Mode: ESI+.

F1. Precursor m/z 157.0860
20-100%: m/z 111.0792 [C7H11O+ (loss of CH2O2)], 83.0849 [C6H11+ (loss of C2H2O3)], 157.0853 [C8H13O3+ (precursor)], 139.0734 [C8H11O2+ (loss of H2O)], 155.0653, 129.0902 [C7H13O2+ (loss of CO)]
0-20%: m/z 117.9598, 125.0382, 155.0446, 136.0274
Result: The ion is C8H13O3+. Observed at 2.7 min.

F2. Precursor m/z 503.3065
20-100%: m/z 503.3081 [C22H47O12+ (precursor)], 133.0856 [C6H13O3+ from *CCOCCOCCO], 177.1122 [C8H17O4+ from *CCOCCOCCOCCO], 89.0597 [C4H9O2+ from *CCOCCO]
0-20%: m/z 221.1383 [C10H21O5+ from *CCOCCOCCOCCOCCO], 459.2831 [C20H43O11+ (loss of C2H4O)], 265.1668 [C12H25O6+ from *CCOCCOCCOCCOCCOCCO], 309.1887 [C14H29O7+ from *CCOCCOCCOCCOCCOCCOCCO], 415.2529 [C18H39O10+ from *OCCOCCOCCOCCOCCOCCOCCOCCOCCO], 178.1130
Result: [M+H]+ of C22H46O12: undecaethylene glycol, OCCOCCOCCOCCOCCOCCOCCOCCOCCOCCOCCO. Class: Organooxygen compounds. Observed at 2.8 min.
Ranked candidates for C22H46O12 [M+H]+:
- undecaethylene glycol, OCCOCCOCCOCCOCCOCCOCCOCCOCCOCCOCCO (90%)
- none of these (10%)

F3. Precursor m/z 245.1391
20-100%: m/z 245.1376 [C12H21O5+ (precursor)], 227.1301 [C12H19O4+ (loss of H2O)], 125.0964 [C8H13O+], 189.1121 [C9H17O4+ (loss of C3H4O)]
0-20%: m/z 97.1005 [C7H13+], 171.0995 [C9H15O3+ (loss of C3H6O2)], 228.1289, 135.0813 [C9H11O+], 228.1620, 143.1049 [C8H15O2+]
Result: The ion is C12H21O5+. Observed at 3.1 min.

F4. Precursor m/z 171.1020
20-100%: m/z 125.0966 [C8H13O+ (loss of CH2O2)], 97.1005 [C7H13+ (loss of C2H2O3)], 171.1008 [C9H15O3+ (precursor)]
0-20%: m/z 107.0870 [C8H11+ (loss of CH2O2 + H2O)], 153.0894 [C9H13O2+ (loss of H2O)], 83.0835 [C6H11+ (loss of C3H4O3)], 135.0802 [C9H11O+ (loss of 2 H2O)], 126.1001, 143.1075 [C8H15O2+ (loss of CO)], 108.0885
Result: The ion is C9H15O3+. Observed at 3.2 min.
Ranked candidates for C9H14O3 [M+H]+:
- 3-butyl-3-methyloxolane-2,5-dione, CCCCC1(C)CC(=O)OC1=O (5%)
- 3,3,4,4-tetramethyloxane-2,6-dione, CC1(C)CC(=O)OC(=O)C1(C)C (5%)
- 3-methyl-3-propyloxane-2,6-dione, CCCC1(C)CCC(=O)OC1=O (3%)
- none of these (87%)

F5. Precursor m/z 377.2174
20-100%: m/z 189.1129 [C9H17O4+], 171.1018 [C9H15O3+]
0-20%: m/z 125.0956 [C8H13O+], 172.1039, 190.1152, 97.1006 [C7H13+], 143.1068 [C8H15O2+], 126.0975
Result: The ion is C18H33O8+. Class: Fatty Acyls. Observed at 3.2 min.

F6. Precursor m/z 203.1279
20-100%: m/z 203.1284 [C10H19O4+ (precursor)], 185.1182 [C10H17O3+ (loss of H2O)], 121.0992 [C9H13+ (loss of CH6O4)], 139.1116 [C9H15O+ (loss of CH2O2 + H2O)]
0-20%: m/z 93.0679 [C7H9+], 140.1139, 97.0637 [C6H9O+], 149.0936, 111.1187, 100.0391
Result: The ion is C10H19O4+. Observed at 3.6 min.

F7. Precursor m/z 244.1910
20-100%: m/z 226.1808 [C13H24NO2+ (loss of H2O)], 227.1833
0-20%: m/z 163.1473 [C12H19+ (loss of CH7NO3)], 181.1612, 244.1891 [C13H26NO3+ (precursor)], 208.1677 [C13H22NO+ (loss of 2 H2O)], 198.1871 [C12H24NO+ (loss of CH2O2)], 180.1736 [C12H22N+ (loss of CH2O2 + H2O)], 121.1029 [C9H13+], 93.0705 [C7H9+]
Result: Ion C13H26NO3+, likely [M+H]+ of C13H25NO3; structure open. Observed at 4.1 min.

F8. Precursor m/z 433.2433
20-100%: m/z 245.1386 [C12H21O5+], 227.1282 [C12H19O4+], 415.2314 [C21H35O8+ (loss of H2O)], 171.0999 [C9H15O3+], 125.0958 [C8H13O+], 397.2227 [C21H33O7+ (loss of 2 H2O)]
0-20%: m/z 416.2378, 189.1112 [C9H17O4+], 246.1395, 431.2537
Result: Tentative composition C21H37O9+. Observed at 4.3 min.

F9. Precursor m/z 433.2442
20-100%: m/z 227.1279 [C12H19O4+], 415.2321 [C21H35O8+ (loss of H2O)], 245.1386 [C12H21O5+], 171.1018 [C9H15O3+], 397.2227 [C21H33O7+ (loss of 2 H2O)], 125.0958 [C8H13O+]
0-20%: m/z 431.2557, 416.2367, 189.1103 [C9H17O4+], 228.1311
Result: Tentative composition C21H37O9+. Observed at 4.4 min.

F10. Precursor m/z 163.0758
20-100%: m/z 163.0753 [C10H11O2+ (precursor)], 105.0330 [C7H5O+ (loss of C3H6O)]
0-20%: m/z 143.9981, 106.0375, 118.1328, 105.0551
Result: The ion is C10H11O2+. May be an in-source fragment. Observed at 6.2 min.

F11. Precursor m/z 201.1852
20-100%: m/z 201.1851 [C12H25O2+ (precursor)]
0-20%: m/z 103.0760 [C5H11O2+ (loss of C7H14)], 89.0592, 117.0896 [C6H13O2+ (loss of C6H12)], 170.1015, 179.1065, 97.1020 [C7H13+], 131.1070 [C7H15O2+ (loss of C5H10)], 87.0433 [C4H7O2+], 139.1079
Result: The ion is C12H25O2+. Observed at 6.4 min.
Ranked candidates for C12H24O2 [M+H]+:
- Decyl acetate, CCCCCCCCCCOC(C)=O (24%)
- Methyl undecanoate, CCCCCCCCCCC(=O)OC (8%)
- none of these (68%)

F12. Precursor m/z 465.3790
20-100%: m/z 465.3781 [C25H53O7+ (precursor)], 133.0852, 283.1760 [C12H27O7+], 89.0595, 177.1106
0-20%: m/z 271.2598 [C17H35O2+], 183.2130, 221.1375, 265.1645 [C12H25O6+], 255.2389
Result: Ion C25H53O7+, likely [M+H]+ of C25H52O7; structure open. Observed at 7.1 min.
Ranked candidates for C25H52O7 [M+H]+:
- CCCCCCCCCCCCCOCCOCCOCCOCCOCCOCCO (34%)
- CC(C)CCCCCCCCCCOCCOCCOCCOCCOCCOCCO (13%)
- none of these (53%)

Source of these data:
Sample origin: Homo sapiens
Acquired on: maXis
Run details: method: maXis Impact, ESI positive; material: hand skin swab; extract: ethanol-water (1:1); time: 4 months after first collection (Time2)
Study: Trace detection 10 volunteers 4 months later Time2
